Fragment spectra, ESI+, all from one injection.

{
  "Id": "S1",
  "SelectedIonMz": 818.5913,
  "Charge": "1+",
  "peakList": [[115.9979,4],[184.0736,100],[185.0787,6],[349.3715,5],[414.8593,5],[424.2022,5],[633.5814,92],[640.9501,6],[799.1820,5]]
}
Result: PS 38:1, C44H84NO10P, [M+H]+; phosphatidylserine by its class-specific fragments. Retention time: 643 s.

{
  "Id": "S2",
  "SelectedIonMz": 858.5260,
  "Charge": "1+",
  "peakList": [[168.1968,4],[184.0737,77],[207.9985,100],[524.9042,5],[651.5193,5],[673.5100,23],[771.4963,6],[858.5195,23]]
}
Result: C46H78NNaO10P+; most likely C46H78NO10P as [M+Na]+. No structure assigned. Class: Glycerophospholipids. Confidence 0.93. Retention time: 680 s.

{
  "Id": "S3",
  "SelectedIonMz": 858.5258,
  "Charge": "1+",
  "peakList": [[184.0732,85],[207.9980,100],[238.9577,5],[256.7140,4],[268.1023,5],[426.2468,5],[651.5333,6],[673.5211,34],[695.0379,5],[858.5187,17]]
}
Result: C46H78NNaO10P+; most likely C46H78NO10P as [M+Na]+. No structure assigned. Confidence 0.93. Retention time: 690 s.

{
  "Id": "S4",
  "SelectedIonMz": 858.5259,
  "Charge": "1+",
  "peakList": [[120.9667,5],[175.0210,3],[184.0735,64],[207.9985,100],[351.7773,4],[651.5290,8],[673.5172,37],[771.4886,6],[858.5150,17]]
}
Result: C46H78NNaO10P+; most likely C46H78NO10P as [M+Na]+. No structure assigned. Confidence 0.94. Retention time: 700 s.

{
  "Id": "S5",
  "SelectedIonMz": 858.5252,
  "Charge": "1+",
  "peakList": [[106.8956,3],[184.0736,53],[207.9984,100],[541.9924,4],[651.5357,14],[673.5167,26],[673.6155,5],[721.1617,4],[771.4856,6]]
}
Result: C46H78NNaO10P+; most likely C46H78NO10P as [M+Na]+. No structure assigned. Class: Glycerophospholipids. Confidence 0.94. Retention time: 711 s.

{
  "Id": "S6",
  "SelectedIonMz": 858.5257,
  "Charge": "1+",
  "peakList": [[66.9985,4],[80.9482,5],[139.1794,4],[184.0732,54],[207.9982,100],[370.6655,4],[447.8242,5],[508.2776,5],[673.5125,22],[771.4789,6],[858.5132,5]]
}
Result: C46H78NNaO10P+; most likely C46H78NO10P as [M+Na]+. No structure assigned. Confidence 0.93. Retention time: 721 s.

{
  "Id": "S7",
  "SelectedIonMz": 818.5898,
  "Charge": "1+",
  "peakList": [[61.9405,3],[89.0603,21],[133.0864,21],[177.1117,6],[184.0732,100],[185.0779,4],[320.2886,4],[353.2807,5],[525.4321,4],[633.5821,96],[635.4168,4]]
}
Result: [M+H]+ of PS 38:1, C44H84NO10P (rule-based lipid annotation). Retention time: 731 s.

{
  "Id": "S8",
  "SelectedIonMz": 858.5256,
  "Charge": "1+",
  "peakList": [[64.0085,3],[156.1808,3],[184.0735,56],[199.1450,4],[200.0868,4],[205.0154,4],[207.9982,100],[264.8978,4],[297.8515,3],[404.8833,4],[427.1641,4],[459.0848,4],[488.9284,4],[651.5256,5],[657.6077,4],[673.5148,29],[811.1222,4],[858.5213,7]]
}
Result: C46H78NNaO10P+; most likely C46H78NO10P as [M+Na]+. No structure assigned. Class: Glycerophospholipids. Confidence 0.92. Retention time: 731 s.

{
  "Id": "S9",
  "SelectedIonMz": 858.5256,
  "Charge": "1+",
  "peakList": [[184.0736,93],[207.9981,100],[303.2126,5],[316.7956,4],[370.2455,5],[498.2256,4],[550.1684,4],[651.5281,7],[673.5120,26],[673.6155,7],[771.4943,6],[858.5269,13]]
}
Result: The ion is C46H78NNaO10P+. Confidence 0.94. Retention time: 742 s.

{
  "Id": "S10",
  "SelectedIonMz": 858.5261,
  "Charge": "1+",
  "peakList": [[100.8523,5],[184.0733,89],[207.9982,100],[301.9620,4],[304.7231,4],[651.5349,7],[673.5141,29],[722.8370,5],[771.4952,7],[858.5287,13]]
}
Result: C46H78NNaO10P+; most likely C46H78NO10P as [M+Na]+. No structure assigned. Confidence 0.94. Retention time: 752 s.

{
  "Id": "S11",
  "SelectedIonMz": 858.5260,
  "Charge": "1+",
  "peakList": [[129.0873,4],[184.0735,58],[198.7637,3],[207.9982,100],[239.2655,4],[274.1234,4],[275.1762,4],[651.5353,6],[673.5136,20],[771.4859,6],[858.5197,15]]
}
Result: C46H78NNaO10P+; most likely C46H78NO10P as [M+Na]+. No structure assigned. Class: Glycerophospholipids. Confidence 0.94. Retention time: 762 s.

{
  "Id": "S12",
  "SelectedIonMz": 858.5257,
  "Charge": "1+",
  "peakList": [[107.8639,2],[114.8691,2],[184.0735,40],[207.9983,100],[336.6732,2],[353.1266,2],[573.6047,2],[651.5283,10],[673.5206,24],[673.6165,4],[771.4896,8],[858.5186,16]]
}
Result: C46H78NNaO10P+; most likely C46H78NO10P as [M+Na]+. No structure assigned. Confidence 0.94. Retention time: 773 s.

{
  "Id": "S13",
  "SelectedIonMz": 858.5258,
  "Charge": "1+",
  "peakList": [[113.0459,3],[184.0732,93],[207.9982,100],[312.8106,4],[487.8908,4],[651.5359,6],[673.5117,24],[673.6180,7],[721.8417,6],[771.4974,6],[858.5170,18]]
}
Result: The ion is C46H78NNaO10P+. Confidence 0.94. Retention time: 783 s.

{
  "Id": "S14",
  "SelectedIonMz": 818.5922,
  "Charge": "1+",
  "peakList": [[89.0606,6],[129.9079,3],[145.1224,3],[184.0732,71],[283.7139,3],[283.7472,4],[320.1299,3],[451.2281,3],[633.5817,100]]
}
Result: phosphatidylserine; PS 38:1; C44H84NO10P; [M+H]+. Retention time: 784 s.

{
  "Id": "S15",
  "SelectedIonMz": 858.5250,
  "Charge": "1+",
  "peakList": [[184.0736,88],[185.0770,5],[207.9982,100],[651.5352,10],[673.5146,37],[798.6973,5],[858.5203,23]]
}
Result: C46H78NNaO10P+; most likely C46H78NO10P as [M+Na]+. No structure assigned. Confidence 0.94. Retention time: 794 s.

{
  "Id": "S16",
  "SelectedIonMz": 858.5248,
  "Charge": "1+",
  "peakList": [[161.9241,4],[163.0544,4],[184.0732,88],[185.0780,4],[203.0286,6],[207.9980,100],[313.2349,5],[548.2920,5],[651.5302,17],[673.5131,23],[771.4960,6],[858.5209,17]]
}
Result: C46H78NNaO10P+; most likely C46H78NO10P as [M+Na]+. No structure assigned. Confidence 0.93. Retention time: 804 s.

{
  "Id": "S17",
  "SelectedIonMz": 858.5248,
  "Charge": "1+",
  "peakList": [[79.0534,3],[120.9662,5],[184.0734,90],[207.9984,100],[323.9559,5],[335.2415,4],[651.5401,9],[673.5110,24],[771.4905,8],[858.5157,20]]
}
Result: The ion is C46H78NNaO10P+. Class: Glycerophospholipids. Confidence 0.94. Retention time: 814 s.

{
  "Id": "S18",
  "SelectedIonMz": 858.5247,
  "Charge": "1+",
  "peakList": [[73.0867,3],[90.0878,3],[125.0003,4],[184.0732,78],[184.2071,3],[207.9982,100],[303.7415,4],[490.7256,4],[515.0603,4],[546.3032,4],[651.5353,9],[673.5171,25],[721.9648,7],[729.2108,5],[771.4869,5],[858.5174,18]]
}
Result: C46H78NNaO10P+; most likely C46H78NO10P as [M+Na]+. No structure assigned. Class: Glycerophospholipids. Confidence 0.93. Retention time: 825 s.

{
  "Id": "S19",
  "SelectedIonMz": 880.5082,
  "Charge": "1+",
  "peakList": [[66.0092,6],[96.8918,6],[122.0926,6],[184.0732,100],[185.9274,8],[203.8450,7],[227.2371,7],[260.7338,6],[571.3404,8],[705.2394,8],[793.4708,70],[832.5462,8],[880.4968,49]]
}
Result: Unassigned. Retention time: 829 s.

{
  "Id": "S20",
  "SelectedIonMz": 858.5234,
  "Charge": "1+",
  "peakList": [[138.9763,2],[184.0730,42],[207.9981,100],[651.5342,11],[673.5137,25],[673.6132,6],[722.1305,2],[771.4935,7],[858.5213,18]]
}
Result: C46H78NNaO10P+; most likely C46H78NO10P as [M+Na]+. No structure assigned. Confidence 0.94. Retention time: 835 s.

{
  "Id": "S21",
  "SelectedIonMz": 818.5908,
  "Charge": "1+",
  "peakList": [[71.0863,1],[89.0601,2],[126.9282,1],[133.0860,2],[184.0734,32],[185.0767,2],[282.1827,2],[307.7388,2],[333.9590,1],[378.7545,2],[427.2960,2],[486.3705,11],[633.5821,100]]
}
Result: PS 38:1, C44H84NO10P, [M+H]+; phosphatidylserine by its class-specific fragments. Retention time: 836 s.

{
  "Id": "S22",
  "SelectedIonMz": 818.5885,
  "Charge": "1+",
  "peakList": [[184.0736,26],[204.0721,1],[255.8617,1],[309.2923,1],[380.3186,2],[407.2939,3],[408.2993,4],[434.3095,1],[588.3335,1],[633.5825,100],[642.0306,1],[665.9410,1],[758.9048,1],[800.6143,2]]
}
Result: Level 3: PS 38:1 | C44H84NO10P | [M+H]+. Retention time: 846 s.

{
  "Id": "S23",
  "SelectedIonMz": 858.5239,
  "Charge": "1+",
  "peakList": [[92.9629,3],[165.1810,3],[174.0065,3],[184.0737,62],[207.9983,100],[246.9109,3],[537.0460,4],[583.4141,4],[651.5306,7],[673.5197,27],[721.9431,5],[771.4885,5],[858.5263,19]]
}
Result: C46H78NNaO10P+; most likely C46H78NO10P as [M+Na]+. No structure assigned. Class: Glycerophospholipids. Confidence 0.93. Retention time: 854 s.

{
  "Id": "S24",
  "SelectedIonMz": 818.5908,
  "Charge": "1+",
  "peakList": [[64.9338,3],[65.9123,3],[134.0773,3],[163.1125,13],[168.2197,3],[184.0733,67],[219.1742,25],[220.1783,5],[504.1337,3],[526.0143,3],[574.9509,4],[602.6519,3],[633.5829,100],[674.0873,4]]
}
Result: PS 38:1, C44H84NO10P, [M+H]+; phosphatidylserine by its class-specific fragments. Retention time: 860 s.

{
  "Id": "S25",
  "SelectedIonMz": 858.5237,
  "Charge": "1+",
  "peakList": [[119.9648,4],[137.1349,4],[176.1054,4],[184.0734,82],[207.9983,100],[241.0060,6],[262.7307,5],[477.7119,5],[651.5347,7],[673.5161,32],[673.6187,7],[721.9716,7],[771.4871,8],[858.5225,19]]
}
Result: C46H78NNaO10P+; most likely C46H78NO10P as [M+Na]+. No structure assigned. Confidence 0.93. Retention time: 864 s.

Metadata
Organism: Mus musculus
Acquired on: Q Exactive
Material: whole brain
Genotype: wild type
Extract: chloroform lipid extract, 3x diluted
Dataset: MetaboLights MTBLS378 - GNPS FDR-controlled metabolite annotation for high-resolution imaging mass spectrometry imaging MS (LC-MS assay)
Tags: GNPS Metabolomics MetaboLights
